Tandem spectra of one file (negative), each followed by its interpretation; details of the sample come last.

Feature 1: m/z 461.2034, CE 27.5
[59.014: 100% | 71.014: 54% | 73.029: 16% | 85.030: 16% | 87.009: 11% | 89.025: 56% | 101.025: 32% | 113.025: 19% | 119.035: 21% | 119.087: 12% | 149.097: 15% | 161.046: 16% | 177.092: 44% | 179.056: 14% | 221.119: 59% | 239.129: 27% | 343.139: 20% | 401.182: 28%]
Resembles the [M-H]- spectrum of 8-O-acetylharpagide (CC(=O)OC1(C)CC(O)C2(O)C=COC(OC3OC(CO)C(O)C(O)C3O)C12, m/z 405.1402); the precursor differs by +C4H8. (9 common, 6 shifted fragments) Formula C21H34O11, [M-H]-. The link is tentative. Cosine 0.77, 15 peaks.
Peaks:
- 401.182: C19H29O9-
- 239.129: C13H19O4-
- 221.119: C13H17O3-
- 179.056: C6H11O6-
- 177.092: C11H13O2-
- 161.046: C6H9O5-
- 149.097: C10H13O-
- 119.035: C4H7O4-
- 113.025: C5H5O3-
- 101.025: C4H5O3-
- 89.025: C3H5O3-
- 85.030: C4H5O2-
- 71.014: C3H3O2-
- 59.014: C2H3O2-

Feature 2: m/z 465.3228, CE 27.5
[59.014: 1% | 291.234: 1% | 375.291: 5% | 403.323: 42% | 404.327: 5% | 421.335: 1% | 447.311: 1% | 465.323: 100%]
C27H45O6-; most likely C27H46O6 as [M-H]-. No structure assigned. (p = 0.96).
Peaks:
- 465.323: C27H45O6- (precursor)
- 403.323: C26H43O3-
- 375.291: C24H39O3-

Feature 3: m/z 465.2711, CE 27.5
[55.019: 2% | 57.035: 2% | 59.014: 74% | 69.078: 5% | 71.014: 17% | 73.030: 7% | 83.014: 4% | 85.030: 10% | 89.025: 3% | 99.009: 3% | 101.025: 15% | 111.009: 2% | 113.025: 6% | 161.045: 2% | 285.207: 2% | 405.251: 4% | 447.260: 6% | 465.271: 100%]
C22H41O10-; most likely C22H42O10 as [M-H]-. No structure assigned. (p = 0.98).
Peaks:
- 465.271: C22H41O10- (precursor)
- 447.260: C22H39O9-
- 405.251: C20H37O8-
- 113.025: C5H5O3-
- 101.025: C4H5O3-
- 85.030: C4H5O2-
- 83.014: C4H3O2-
- 73.030: C3H5O2-
- 71.014: C3H3O2-
- 59.014: C2H3O2-

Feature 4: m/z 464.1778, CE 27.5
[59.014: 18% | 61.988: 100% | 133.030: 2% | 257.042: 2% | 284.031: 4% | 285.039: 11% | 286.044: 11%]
No confident match or formula.

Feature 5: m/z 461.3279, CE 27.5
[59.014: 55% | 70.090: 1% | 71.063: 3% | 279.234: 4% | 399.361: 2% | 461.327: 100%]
Composition C28H45O5-; not identified further. (p = 0.93).
Peaks:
- 461.327: C28H45O5- (precursor)
- 279.234: C18H31O2-
- 59.014: C2H3O2-

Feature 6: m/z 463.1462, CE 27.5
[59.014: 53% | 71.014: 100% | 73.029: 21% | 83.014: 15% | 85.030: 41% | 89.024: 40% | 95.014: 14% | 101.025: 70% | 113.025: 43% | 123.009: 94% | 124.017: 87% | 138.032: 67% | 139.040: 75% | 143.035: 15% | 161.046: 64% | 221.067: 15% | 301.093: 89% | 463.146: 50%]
Composition C19H27O13-; not identified further. Class: Organooxygen compounds. (p = 1.00).
Peaks:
- 463.146: C19H27O13- (precursor)
- 301.093: C13H17O8-
- 221.067: C8H13O7-
- 161.046: C6H9O5-
- 143.035: C6H7O4-
- 139.040: C7H7O3-
- 138.032: C7H6O3-•
- 124.017: C6H4O3-•
- 113.025: C5H5O3-
- 101.025: C4H5O3-
- 95.014: C5H3O2-
- 89.024: C3H5O3-
- 85.030: C4H5O2-
- 83.014: C4H3O2-
- 73.029: C3H5O2-
- 71.014: C3H3O2-
- 59.014: C2H3O2-

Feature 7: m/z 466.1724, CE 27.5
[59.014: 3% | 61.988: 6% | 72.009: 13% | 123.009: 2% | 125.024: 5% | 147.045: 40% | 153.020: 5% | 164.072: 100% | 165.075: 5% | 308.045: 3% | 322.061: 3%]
Not annotated.

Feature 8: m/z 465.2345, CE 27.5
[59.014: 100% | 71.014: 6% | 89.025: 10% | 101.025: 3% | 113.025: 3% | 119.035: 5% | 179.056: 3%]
Composition C21H37O11-; not identified further. (p = 0.99).
Peaks:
- 119.035: C4H7O4-
- 89.025: C3H5O3-
- 71.014: C3H3O2-
- 59.014: C2H3O2-

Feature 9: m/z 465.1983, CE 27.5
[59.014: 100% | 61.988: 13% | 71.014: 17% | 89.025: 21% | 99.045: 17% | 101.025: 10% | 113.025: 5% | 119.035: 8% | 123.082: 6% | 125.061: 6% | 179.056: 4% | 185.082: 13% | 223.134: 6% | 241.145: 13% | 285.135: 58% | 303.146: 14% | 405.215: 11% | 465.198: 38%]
Composition C20H33O12-; not identified further. (p = 0.97).
Peaks:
- 465.198: C20H33O12- (precursor)
- 303.146: C14H23O7-
- 285.135: C14H21O6-
- 241.145: C13H21O4-
- 223.134: C13H19O3-
- 185.082: C9H13O4-
- 179.056: C6H11O6-
- 125.061: C7H9O2-
- 123.082: C8H11O-
- 119.035: C4H7O4-
- 113.025: C5H5O3-
- 101.025: C4H5O3-
- 99.045: C5H7O2-
- 89.025: C3H5O3-
- 71.014: C3H3O2-
- 59.014: C2H3O2-

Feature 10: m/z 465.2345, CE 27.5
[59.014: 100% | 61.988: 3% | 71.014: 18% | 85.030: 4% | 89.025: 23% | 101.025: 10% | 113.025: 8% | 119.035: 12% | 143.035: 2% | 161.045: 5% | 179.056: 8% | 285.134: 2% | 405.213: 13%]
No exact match. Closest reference: a known compound, CC(O)C=CC1(O)C(C)C(OC2OC(CO)C(O)C(O)C2O)C(O)CC1(C)C ([M+HCOO]- 451.2185), shifted by +14.0157 (+CH2). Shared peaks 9, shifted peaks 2. Ion C21H37O11-, neutral C20H36O9. Most simply one more CH2 (methylated form or homolog), position undetermined. The link is tentative. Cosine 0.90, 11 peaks.
Peaks:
- 405.213: C19H33O9-
- 179.056: C6H11O6-
- 161.045: C6H9O5-
- 143.035: C6H7O4-
- 119.035: C4H7O4-
- 113.025: C5H5O3-
- 101.025: C4H5O3-
- 89.025: C3H5O3-
- 85.030: C4H5O2-
- 71.014: C3H3O2-
- 59.014: C2H3O2-

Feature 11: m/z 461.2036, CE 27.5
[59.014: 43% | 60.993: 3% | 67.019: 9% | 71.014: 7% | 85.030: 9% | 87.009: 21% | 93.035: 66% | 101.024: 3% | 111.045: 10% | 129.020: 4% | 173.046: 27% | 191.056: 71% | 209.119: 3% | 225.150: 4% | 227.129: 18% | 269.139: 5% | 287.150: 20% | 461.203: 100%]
Composition C21H33O11-; not identified further. (p = 0.98).
Peaks:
- 461.203: C21H33O11- (precursor)
- 287.150: C14H23O6-
- 269.139: C14H21O5-
- 227.129: C12H19O4-
- 225.150: C13H21O3-
- 209.119: C12H17O3-
- 191.056: C7H11O6-
- 173.046: C7H9O5-
- 129.020: C5H5O4-
- 111.045: C6H7O2-
- 101.024: C4H5O3-
- 93.035: C6H5O-
- 87.009: C3H3O3-
- 85.030: C4H5O2-
- 71.014: C3H3O2-
- 67.019: C4H3O-
- 60.993: CHO3-
- 59.014: C2H3O2-

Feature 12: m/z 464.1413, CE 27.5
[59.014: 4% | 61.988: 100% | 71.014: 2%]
Formula only (level 4): ion C18H26NO13-; adduct uncertain.

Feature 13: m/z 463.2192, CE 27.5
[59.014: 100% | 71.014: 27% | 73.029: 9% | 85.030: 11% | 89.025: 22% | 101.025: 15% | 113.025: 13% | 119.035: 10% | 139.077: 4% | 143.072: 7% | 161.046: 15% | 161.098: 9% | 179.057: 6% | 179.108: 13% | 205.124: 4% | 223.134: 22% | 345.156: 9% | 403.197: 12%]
C21H35O11-; most likely C19H32O9 as [M+CH3COO]-. No structure assigned. (p = 0.79).
Peaks:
- 403.197: C19H31O9-
- 345.156: C16H25O8-
- 223.134: C13H19O3-
- 179.108: C11H15O2-
- 179.057: C6H11O6-
- 161.098: C11H13O-
- 161.046: C6H9O5-
- 143.072: C7H11O3-
- 139.077: C8H11O2-
- 119.035: C4H7O4-
- 113.025: C5H5O3-
- 101.025: C4H5O3-
- 89.025: C3H5O3-
- 85.030: C4H5O2-
- 73.029: C3H5O2-
- 71.014: C3H3O2-
- 59.014: C2H3O2-

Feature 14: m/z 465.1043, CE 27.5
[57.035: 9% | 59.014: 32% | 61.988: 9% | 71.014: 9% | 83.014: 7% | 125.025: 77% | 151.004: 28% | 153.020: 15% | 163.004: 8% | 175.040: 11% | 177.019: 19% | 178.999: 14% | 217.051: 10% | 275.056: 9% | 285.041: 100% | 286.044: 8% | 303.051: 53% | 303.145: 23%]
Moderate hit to Taxifolin 7-glucoside, O=C1c2c(O)cc(OC3OC(CO)C(O)C(O)C3O)cc2OC(c2ccc(O)c(O)c2)C1O; C21H22O12 as [M-H]-. The formula is firmer than the structure. Belongs to Flavonoids.
Peaks:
- 303.051: C15H11O7-
- 285.041: C15H9O6-
- 275.056: C14H11O6-
- 217.051: C12H9O4-
- 177.019: C9H5O4-
- 175.040: C10H7O3-
- 153.020: C7H5O4-
- 125.025: C6H5O3-
- 83.014: C4H3O2-
- 57.035: C3H5O-

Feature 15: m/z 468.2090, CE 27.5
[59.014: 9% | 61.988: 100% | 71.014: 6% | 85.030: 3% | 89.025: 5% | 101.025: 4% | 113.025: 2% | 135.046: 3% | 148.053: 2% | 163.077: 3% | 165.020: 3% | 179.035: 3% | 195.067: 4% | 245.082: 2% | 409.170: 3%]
Precursor ion composition C19H34NO12-; no structure assigned.
Peaks:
- 89.025: C3H5O3-
- 71.014: C3H3O2-
- 59.014: C2H3O2-

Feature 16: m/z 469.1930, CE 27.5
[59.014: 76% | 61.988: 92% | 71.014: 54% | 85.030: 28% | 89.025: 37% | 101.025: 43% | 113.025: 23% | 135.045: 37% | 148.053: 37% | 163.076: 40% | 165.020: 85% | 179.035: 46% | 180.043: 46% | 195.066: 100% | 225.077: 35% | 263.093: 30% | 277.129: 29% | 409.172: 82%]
Composition C19H33O13-; not identified further. (p = 0.96).
Peaks:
- 409.172: C17H29O11-
- 277.129: C12H21O7-
- 225.077: C11H13O5-
- 195.066: C10H11O4-
- 180.043: C9H8O4-•
- 179.035: C9H7O4-
- 165.020: C8H5O4-
- 163.076: C10H11O2-
- 148.053: C9H8O2-•
- 135.045: C8H7O2-
- 113.025: C5H5O3-
- 101.025: C4H5O3-
- 89.025: C3H5O3-
- 85.030: C4H5O2-
- 71.014: C3H3O2-
- 59.014: C2H3O2-

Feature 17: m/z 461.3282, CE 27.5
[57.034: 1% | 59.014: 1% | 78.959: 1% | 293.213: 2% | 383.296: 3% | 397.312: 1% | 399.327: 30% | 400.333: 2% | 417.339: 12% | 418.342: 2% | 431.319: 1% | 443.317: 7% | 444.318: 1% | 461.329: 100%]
Composition C28H45O5-; not identified further. (p = 1.00).
Peaks:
- 461.329: C28H45O5- (precursor)
- 443.317: C28H43O4-
- 417.339: C27H45O3-
- 399.327: C27H43O2-
- 383.296: C26H39O2-
- 293.213: C18H29O3-
- 59.014: C2H3O2-

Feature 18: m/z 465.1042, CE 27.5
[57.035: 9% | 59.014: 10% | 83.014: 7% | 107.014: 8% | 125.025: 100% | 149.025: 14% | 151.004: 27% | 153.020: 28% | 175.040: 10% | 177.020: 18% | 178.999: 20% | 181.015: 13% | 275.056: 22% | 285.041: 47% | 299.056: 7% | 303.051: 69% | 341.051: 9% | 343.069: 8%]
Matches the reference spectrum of Taxifolin 7-glucoside. Formula C21H22O12, ion [M-H]-, structure O=C1c2c(O)cc(OC3OC(CO)C(O)C(O)C3O)cc2OC(c2ccc(O)c(O)c2)C1O. Isomers are not excluded. Compound class: Phenylpropanoids and polyketides / Flavonoids.
Peaks:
- 343.069: C14H15O10-
- 341.051: C14H13O10-
- 303.051: C15H11O7-
- 299.056: C16H11O6-
- 285.041: C15H9O6-
- 275.056: C14H11O6-
- 181.015: C8H5O5-
- 177.020: C9H5O4-
- 175.040: C10H7O3-
- 153.020: C7H5O4-
- 149.025: C8H5O3-
- 125.025: C6H5O3-
- 83.014: C4H3O2-
- 57.035: C3H5O-

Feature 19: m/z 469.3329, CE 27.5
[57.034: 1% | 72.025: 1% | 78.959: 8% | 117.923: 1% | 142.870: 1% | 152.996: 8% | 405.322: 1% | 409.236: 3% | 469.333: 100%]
Unassigned.

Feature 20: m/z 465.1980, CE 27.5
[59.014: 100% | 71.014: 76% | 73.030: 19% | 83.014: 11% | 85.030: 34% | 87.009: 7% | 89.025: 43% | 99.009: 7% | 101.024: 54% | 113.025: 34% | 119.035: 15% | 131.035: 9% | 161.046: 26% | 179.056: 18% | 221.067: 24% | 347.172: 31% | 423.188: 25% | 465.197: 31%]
Composition C20H33O12-; not identified further. (p = 1.00).
Peaks:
- 465.197: C20H33O12- (precursor)
- 423.188: C18H31O11-
- 347.172: C16H27O8-
- 221.067: C8H13O7-
- 179.056: C6H11O6-
- 161.046: C6H9O5-
- 131.035: C5H7O4-
- 119.035: C4H7O4-
- 113.025: C5H5O3-
- 101.024: C4H5O3-
- 99.009: C4H3O3-
- 89.025: C3H5O3-
- 87.009: C3H3O3-
- 85.030: C4H5O2-
- 83.014: C4H3O2-
- 73.030: C3H5O2-
- 71.014: C3H3O2-
- 59.014: C2H3O2-

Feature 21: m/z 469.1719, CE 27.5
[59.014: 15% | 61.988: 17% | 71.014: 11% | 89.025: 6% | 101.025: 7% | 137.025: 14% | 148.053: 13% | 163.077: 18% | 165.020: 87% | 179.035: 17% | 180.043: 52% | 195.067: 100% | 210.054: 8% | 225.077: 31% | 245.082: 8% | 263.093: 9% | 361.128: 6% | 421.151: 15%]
Composition C22H29O11-; not identified further. (p = 1.00).
Peaks:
- 421.151: C21H25O9-
- 263.093: C14H15O5-
- 245.082: C14H13O4-
- 225.077: C11H13O5-
- 195.067: C10H11O4-
- 180.043: C9H8O4-•
- 179.035: C9H7O4-
- 165.020: C8H5O4-
- 163.077: C10H11O2-
- 148.053: C9H8O2-•
- 137.025: C7H5O3-
- 101.025: C4H5O3-
- 89.025: C3H5O3-
- 71.014: C3H3O2-
- 59.014: C2H3O2-

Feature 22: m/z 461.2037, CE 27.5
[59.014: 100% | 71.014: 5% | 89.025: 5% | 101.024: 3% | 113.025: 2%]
Composition C21H33O11-; not identified further. (p = 0.99).
Peaks:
- 89.025: C3H5O3-
- 71.014: C3H3O2-
- 59.014: C2H3O2-

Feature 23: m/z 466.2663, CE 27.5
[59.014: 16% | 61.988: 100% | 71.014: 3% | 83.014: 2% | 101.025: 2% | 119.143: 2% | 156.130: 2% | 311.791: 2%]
Formula only (level 4): ion C21H40NO10-; adduct uncertain.
Peaks:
- 59.014: C2H3O2-

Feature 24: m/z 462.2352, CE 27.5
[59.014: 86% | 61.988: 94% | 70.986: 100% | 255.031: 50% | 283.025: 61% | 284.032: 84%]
Unknown.

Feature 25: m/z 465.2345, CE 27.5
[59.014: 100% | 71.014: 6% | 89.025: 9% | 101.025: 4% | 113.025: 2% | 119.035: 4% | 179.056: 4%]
Composition C21H37O11-; not identified further. (p = 0.99).
Peaks:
- 119.035: C4H7O4-
- 89.025: C3H5O3-
- 71.014: C3H3O2-
- 59.014: C2H3O2-

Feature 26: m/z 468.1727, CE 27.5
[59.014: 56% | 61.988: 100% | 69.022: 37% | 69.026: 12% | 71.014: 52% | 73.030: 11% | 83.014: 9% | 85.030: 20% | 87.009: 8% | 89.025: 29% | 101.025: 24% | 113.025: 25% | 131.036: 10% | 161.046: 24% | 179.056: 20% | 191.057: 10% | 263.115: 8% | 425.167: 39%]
Tentative composition C18H30NO13-. Class: Organooxygen compounds. (p = 0.83).
Peaks:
- 425.167: C17H29O12-
- 263.115: C11H19O7-
- 191.057: C7H11O6-
- 179.056: C6H11O6-
- 161.046: C6H9O5-
- 131.036: C5H7O4-
- 113.025: C5H5O3-
- 101.025: C4H5O3-
- 89.025: C3H5O3-
- 87.009: C3H3O3-
- 85.030: C4H5O2-
- 83.014: C4H3O2-
- 73.030: C3H5O2-
- 71.014: C3H3O2-
- 59.014: C2H3O2-

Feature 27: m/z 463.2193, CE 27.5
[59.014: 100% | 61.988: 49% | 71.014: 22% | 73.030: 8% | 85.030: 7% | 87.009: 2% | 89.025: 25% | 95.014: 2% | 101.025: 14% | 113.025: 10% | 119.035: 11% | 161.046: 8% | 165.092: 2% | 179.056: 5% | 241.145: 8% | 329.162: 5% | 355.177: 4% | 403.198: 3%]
Composition C21H35O11-; not identified further. Class: Prenol lipids. (p = 0.99).
Peaks:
- 329.162: C16H25O7-
- 241.145: C13H21O4-
- 179.056: C6H11O6-
- 161.046: C6H9O5-
- 119.035: C4H7O4-
- 113.025: C5H5O3-
- 101.025: C4H5O3-
- 89.025: C3H5O3-
- 85.030: C4H5O2-
- 73.030: C3H5O2-
- 71.014: C3H3O2-
- 59.014: C2H3O2-

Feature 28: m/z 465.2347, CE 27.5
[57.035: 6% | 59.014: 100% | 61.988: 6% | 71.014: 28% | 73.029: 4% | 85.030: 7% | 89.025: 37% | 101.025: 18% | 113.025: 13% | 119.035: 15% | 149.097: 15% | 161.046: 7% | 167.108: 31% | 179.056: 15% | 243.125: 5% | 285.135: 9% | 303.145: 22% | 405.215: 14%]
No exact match. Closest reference: a known compound, CC(O)C=CC1(O)C(C)C(OC2OC(CO)C(O)C(O)C2O)C(O)CC1(C)C ([M+HCOO]- 451.2185), shifted by +14.0157 (+CH2). (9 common, 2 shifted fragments) Ion C21H37O11-, neutral C20H36O9. Treat the relationship as a lead only. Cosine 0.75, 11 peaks.
Peaks:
- 405.215: C19H33O9-
- 179.056: C6H11O6-
- 161.046: C6H9O5-
- 119.035: C4H7O4-
- 113.025: C5H5O3-
- 101.025: C4H5O3-
- 89.025: C3H5O3-
- 85.030: C4H5O2-
- 73.029: C3H5O2-
- 71.014: C3H3O2-
- 59.014: C2H3O2-

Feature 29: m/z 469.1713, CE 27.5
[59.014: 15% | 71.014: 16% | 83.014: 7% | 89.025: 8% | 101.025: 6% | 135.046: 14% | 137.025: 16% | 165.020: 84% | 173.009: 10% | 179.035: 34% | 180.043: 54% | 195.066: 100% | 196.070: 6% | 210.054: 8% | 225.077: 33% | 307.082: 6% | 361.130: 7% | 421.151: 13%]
C22H29O11-; most likely C22H30O11 as [M-H]-. No structure assigned. (p = 0.90).
Peaks:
- 421.151: C21H25O9-
- 361.130: C19H21O7-
- 307.082: C15H15O7-
- 225.077: C11H13O5-
- 195.066: C10H11O4-
- 180.043: C9H8O4-•
- 179.035: C9H7O4-
- 173.009: C6H5O6-
- 165.020: C8H5O4-
- 137.025: C7H5O3-
- 135.046: C8H7O2-
- 101.025: C4H5O3-
- 89.025: C3H5O3-
- 83.014: C4H3O2-
- 71.014: C3H3O2-
- 59.014: C2H3O2-
Possible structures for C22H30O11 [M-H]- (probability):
- COc1cc(C(O)C(CO)Oc2c(OC)cc(C(O)C(O)CO)cc2OC)cc(OC)c1O (in silico) (0.19)
- not listed (0.81)

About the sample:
Source given for the study: Platycodon grandiflorus
Acquired on: Q Exactive
Data set: Reference metabolome of Platycodon grandiflorus, several tissues, redundant spectra removed
